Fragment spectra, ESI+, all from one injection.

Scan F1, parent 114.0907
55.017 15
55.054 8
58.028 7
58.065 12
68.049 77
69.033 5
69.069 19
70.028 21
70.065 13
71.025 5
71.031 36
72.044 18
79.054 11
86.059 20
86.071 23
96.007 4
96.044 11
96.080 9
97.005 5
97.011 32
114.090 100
Peaks explained: 86.059 C4H8NO+, 70.028 C3H4NO+, 69.069 C5H9+, 68.049 C4H6N+. Composition C6H12NO+; not identified further. RT = 0.8 min.
Chance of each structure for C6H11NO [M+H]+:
- Caprolactam, OC1=NCCCCC1 0.32
- 2-imino-4-methylpentanal, CC(C)CC(=N)C=O 0.05
- 2-iminohexanal, CCCCC(=N)C=O 0.05
- not listed 0.58

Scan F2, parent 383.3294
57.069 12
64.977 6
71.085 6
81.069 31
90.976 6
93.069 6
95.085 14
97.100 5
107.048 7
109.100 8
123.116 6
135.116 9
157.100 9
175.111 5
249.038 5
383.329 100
Main product ions: 135.116 C10H15+, 95.085 C7H11+, 81.069 C6H9+, 57.069 C4H9+. Composition C27H43O+; not identified further. Class: Steroids and steroid derivatives. RT = 0.9 min

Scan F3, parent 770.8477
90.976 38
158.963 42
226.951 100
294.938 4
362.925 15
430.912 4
Not annotated. RT = 0.9 min

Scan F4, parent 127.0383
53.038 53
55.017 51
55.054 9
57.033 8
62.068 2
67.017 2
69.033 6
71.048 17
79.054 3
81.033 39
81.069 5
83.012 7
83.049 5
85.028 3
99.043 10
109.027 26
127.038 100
Main product ions: 81.033 C5H5O+, 55.017 C3H3O+, 53.038 C4H5+. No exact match. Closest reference: Monomethyl glutaric acid, COC(=O)CCCC(=O)O ([M+H-H2O]+ 129.0546), shifted by -2.0157 (-H2). (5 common, 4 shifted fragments) Ion formula C6H7O3+. The link is tentative. RT = 0.9 min

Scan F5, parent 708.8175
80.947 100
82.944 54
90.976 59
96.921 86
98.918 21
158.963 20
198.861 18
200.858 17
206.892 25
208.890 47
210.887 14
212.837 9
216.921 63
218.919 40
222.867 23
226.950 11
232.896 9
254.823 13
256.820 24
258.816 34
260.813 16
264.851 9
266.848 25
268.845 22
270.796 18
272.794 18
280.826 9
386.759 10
Not annotated. RT = 0.9 min

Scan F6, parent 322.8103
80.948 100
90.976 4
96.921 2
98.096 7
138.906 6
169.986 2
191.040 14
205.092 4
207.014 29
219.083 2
No confident match or formula. RT = 1.0 min

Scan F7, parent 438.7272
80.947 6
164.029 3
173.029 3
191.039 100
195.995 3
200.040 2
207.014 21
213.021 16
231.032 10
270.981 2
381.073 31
No confident match or formula. RT = 1.0 min

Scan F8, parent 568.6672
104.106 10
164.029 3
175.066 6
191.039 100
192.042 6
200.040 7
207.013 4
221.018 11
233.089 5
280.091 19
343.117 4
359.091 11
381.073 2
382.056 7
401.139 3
Not annotated. RT = 1.0 min

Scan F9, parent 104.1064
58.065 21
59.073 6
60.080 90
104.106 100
Fragments: 60.080 C3H10N+, 58.065 C3H8N+. Composition C5H14NO+; not identified further. Class: Organonitrogen compounds. Possibly formed in the source. RT = 1.0 min

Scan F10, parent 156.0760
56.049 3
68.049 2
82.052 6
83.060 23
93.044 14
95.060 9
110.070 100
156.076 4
Losses: CH2O2 (formic acid (or H2O + CO)) to 110.070. Characteristic ions: 110.070 histidine immonium. [M+H]+, C6H9N3O2, NC(Cc1cnc[nH]1)C(=O)O, histidine [level 2]. Compound class: Organic acids and derivatives > Carboxylic acids and derivatives. RT = 1.0 min

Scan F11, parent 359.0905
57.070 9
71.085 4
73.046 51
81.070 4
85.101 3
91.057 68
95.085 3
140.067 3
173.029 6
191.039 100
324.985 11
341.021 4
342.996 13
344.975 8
No annotation. RT = 1.0 min

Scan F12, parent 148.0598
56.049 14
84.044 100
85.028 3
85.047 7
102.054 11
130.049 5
Peaks explained: 130.049 C5H8NO3+, 102.054 C4H8NO2+, 84.044 C4H6NO+, 56.049 C3H6N+. Level 2: glutamic acid | C5H9NO4 | [M+H]+ | NC(CCC(=O)O)C(=O)O. Belongs to Organic acids and derivatives / Carboxylic acids and derivatives. RT = 1.0 min

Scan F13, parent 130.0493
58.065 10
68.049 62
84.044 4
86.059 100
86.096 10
Fragment formulas: 86.059 C4H8NO+, 68.049 C4H6N+. Composition C5H8NO3+; not identified further. RT = 1.0 min

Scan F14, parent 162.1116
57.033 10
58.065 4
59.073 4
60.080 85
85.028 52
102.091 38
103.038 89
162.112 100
Assigned ions: 103.038 C4H7O3+, 60.080 C3H10N+. Composition C7H16NO3+; not identified further. Class: Organonitrogen compounds. RT = 1.0 min

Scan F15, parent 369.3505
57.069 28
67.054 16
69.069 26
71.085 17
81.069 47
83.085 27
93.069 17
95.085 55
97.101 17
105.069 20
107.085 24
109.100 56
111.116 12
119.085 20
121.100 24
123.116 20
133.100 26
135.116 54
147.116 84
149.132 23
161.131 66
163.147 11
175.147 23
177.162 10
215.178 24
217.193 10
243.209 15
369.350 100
Fragments: 161.131 C12H17+, 147.116 C11H15+, 109.100 C8H13+, 95.085 C7H11+. Composition C27H45+; not identified further. Class: Steroids and steroid derivatives. RT = 1.1 min

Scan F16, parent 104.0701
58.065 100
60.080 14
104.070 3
Fragments: 60.080 C3H10N+, 58.065 C3H8N+. C4H10NO2+; most likely C4H9NO2 as [M+H]+. No structure assigned. Class: Carboxylic acids and derivatives. RT = 1.1 min.
Chance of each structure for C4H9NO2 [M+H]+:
- 2-aminobutyric acid, CCC(N)C(=O)O 0.28
- Dimethylglycine, CN(C)CC(=O)O 0.04
- N-Ethylglycine, CCNCC(=O)O 0.03
- not listed 0.65

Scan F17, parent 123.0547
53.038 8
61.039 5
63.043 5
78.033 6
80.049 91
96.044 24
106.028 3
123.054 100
Peaks explained: 96.044 C5H6NO+, 80.049 C5H6N+, 78.033 C5H4N+, 53.038 C4H5+. Neutral formula C6H6N2O ([M+H]+); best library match Nicotinamide, SMILES NC(=O)c1cccnc1. Class: Organoheterocyclic compounds > Pyridines and derivatives. RT = 1.1 min

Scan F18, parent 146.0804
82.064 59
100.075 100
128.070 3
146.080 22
Fragment formulas: 100.075 C5H10NO+, 82.064 C5H8N+. Composition C6H12NO3+; not identified further. Class: Carboxylic acids and derivatives. RT = 1.1 min

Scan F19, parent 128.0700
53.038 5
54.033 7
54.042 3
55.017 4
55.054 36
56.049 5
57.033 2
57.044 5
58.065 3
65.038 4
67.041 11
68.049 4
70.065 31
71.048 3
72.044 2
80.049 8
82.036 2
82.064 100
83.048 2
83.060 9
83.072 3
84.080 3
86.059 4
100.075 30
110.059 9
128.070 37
Peaks explained: 110.059 C6H8NO+, 100.075 C5H10NO+, 82.064 C5H8N+, 80.049 C5H6N+, 70.065 C4H8N+, 55.054 C4H7+. Composition C6H10NO2+; not identified further. RT = 1.1 min

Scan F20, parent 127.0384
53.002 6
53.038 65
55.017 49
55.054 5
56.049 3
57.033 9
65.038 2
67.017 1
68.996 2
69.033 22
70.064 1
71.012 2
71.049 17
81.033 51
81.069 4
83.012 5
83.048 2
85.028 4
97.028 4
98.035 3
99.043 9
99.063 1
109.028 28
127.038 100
Assigned ions: 109.028 C6H5O2+, 81.033 C5H5O+, 71.049 C4H7O+, 69.033 C4H5O+, 55.017 C3H3O+, 53.038 C4H5+. Composition C6H7O3+; not identified further. RT = 1.1 min

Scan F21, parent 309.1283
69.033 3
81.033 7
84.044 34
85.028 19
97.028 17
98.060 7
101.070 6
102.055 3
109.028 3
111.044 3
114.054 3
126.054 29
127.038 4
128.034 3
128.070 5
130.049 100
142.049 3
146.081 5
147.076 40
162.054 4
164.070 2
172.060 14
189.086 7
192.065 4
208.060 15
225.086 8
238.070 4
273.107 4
Main product ions: 147.076 C5H11N2O3+, 130.049 C5H8NO3+, 126.054 C6H8NO2+, 97.028 C5H5O2+, 85.028 C4H5O2+, 84.044 C4H6NO+. C11H21N2O8+; most likely C11H20N2O8 as [M+H]+. No structure assigned. Class: Carboxylic acids and derivatives. RT = 1.1 min.
Chance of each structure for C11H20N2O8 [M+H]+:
- NC(=O)CCC(NCC1(O)OCC(O)C(O)C1O)C(=O)O 0.12
- NC(=O)CCC(NCC(=O)C(O)C(O)C(O)CO)C(=O)O 0.10
- NC(=O)CCC(NC(C=O)C(O)C(O)C(O)CO)C(=O)O (in silico) 0.09
- NC(=O)CCC(NC1OC(CO)C(O)C(O)C1O)C(=O)O 0.05
- not listed 0.64

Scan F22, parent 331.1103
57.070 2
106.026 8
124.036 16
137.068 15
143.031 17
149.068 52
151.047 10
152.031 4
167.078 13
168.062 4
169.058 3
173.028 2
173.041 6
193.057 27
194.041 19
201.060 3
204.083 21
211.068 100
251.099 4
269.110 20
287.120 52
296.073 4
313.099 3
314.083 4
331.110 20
Peaks explained: 211.068 C7H12N2NaO4+, 149.068 C6H10N2NaO+. C11H20N2NaO8+; most likely C11H20N2O8 as [M+Na]+. No structure assigned. Class: Carboxylic acids and derivatives. RT = 1.1 min.
Chance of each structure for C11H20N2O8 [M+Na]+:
- NC(=O)CCC(NC(C=O)C(O)C(O)C(O)CO)C(=O)O (in silico) 0.18
- not listed 0.82

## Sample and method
Organism or sample type: Homo sapiens
Instrument: Orbitrap Fusion Lumos
Study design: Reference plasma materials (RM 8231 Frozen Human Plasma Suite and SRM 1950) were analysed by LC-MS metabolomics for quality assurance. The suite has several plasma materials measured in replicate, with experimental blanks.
Method: C18 HSS T3, positive mode
Group: suite 2 material A
Extract: cold ethanol protein precipitation
Material: plasma (NIST RM 8231 suite)
Project: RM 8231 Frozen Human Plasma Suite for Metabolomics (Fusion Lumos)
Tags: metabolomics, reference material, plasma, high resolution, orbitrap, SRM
